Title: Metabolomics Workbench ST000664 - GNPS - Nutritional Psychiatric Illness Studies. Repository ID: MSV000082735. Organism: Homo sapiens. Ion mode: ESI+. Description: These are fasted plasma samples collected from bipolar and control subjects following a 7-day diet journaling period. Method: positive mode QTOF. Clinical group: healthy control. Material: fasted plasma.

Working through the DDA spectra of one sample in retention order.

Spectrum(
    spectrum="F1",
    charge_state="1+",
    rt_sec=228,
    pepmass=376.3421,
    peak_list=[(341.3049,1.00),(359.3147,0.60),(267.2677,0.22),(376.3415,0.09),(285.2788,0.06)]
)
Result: Ion C21H46NO4+, likely [M+NH4]+ of C21H42O4; structure open. Likely class: Glycerolipids.
Peak assignments: m/z 267.2677 C18H35O+; m/z 285.2788 C18H37O2+ (C3H9NO2 lost); m/z 341.3049 C21H41O3+ (H2O + NH3 lost); m/z 359.3147 C21H43O4+ (NH3 lost); m/z 376.3415 C21H46NO4+ precursor

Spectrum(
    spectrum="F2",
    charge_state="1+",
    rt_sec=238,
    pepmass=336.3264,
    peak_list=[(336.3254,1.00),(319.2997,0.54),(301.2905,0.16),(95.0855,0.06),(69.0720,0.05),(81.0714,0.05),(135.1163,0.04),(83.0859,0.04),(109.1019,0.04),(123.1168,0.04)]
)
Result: Composition C22H42NO+; not identified further.
Peak assignments: m/z 83.0859 C6H11+; m/z 95.0855 C7H11+; m/z 109.1019 C8H13+; m/z 123.1168 C9H15+; m/z 135.1163 C10H15+; m/z 301.2905 C22H37+ (H2O + NH3 lost); m/z 319.2997 C22H39O+ (NH3 lost); m/z 336.3254 C22H42NO+ precursor

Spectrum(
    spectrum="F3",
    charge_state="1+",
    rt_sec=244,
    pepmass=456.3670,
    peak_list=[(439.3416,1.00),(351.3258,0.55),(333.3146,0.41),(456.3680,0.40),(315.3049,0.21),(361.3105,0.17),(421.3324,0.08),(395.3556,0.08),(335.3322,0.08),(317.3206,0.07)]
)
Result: Composition C26H50NO5+; not identified further. Likely class: Fatty Acyls.
Peak assignments: m/z 315.3049 C23H39+; m/z 317.3206 C23H41+; m/z 333.3146 C23H41O+; m/z 335.3322 C23H43O+; m/z 351.3258 C23H43O2+; m/z 361.3105 C24H41O2+ (C2H9NO3 lost); m/z 421.3324 C26H45O4+ (H2O + NH3 lost); m/z 439.3416 C26H47O5+ (NH3 lost); m/z 456.3680 C26H50NO5+ precursor

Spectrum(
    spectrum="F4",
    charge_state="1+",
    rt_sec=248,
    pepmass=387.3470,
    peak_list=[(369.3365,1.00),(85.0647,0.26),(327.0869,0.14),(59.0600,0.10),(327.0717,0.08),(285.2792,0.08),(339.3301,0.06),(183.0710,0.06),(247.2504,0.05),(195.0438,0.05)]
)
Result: Ion C23H47O4+, likely [M+H]+ of C23H46O4; structure open. Likely class: Fatty Acyls.
Candidates for C23H46O4 [M+H]+, with the chance of each: 0.36 [3-hydroxy-2-(hydroxymethyl)-2-methylpropyl] octadecanoate, CCCCCCCCCCCCCCCCCC(=O)OCC(C)(CO)CO; 0.64 other
Peak assignments: m/z 85.0647 C5H9O+; m/z 285.2792 C18H37O2+; m/z 369.3365 C23H45O3+ (H2O lost)

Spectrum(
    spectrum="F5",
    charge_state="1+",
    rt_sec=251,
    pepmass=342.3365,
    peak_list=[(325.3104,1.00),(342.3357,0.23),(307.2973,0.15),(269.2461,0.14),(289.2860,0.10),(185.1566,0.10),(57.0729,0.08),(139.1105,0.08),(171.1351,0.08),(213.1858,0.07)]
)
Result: Composition C21H44NO2+; not identified further.
Candidates for C21H40O2 [M+NH4]+, with the chance of each: 0.10 10-[(1R,2S)-2-octylcyclopropyl]decanoic acid, CCCCCCCCC1CC1CCCCCCCCCC(=O)O; 0.90 other
Peak assignments: m/z 213.1858 C13H25O2+; m/z 269.2461 C17H33O2+ (C4H11N lost); m/z 307.2973 C21H39O+ (H2O + NH3 lost); m/z 325.3104 C21H41O2+ (NH3 lost); m/z 342.3357 C21H44NO2+ precursor
